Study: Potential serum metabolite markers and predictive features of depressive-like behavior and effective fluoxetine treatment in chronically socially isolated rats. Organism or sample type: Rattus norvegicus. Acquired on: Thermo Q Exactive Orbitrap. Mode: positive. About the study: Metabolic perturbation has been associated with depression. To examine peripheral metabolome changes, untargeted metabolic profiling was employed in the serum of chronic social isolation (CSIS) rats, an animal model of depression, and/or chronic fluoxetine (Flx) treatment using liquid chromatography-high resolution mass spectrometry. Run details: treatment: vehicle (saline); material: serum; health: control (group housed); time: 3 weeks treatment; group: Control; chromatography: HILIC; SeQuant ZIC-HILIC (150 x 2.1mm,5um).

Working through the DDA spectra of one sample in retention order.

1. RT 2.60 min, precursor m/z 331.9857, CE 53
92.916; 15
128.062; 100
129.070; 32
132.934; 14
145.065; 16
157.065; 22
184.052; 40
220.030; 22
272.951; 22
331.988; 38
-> Unassigned.

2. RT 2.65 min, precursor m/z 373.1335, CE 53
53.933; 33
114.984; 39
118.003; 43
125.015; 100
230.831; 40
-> No confident match or formula.

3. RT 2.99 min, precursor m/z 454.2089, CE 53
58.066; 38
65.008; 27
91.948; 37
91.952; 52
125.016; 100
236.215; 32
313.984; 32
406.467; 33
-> Unknown.

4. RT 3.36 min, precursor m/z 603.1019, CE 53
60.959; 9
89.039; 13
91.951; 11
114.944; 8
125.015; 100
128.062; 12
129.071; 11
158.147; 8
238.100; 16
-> Unknown.

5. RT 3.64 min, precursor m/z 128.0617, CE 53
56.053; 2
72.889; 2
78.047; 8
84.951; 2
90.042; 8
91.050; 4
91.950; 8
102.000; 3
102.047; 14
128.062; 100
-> No confident match or formula.

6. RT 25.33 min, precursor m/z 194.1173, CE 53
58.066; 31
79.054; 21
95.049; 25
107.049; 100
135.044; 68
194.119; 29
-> Unknown.

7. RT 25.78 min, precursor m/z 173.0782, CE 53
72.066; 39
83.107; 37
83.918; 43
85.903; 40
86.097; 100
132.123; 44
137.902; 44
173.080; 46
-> No annotation.

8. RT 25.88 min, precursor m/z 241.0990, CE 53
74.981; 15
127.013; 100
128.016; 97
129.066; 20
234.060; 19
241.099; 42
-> No confident match or formula.
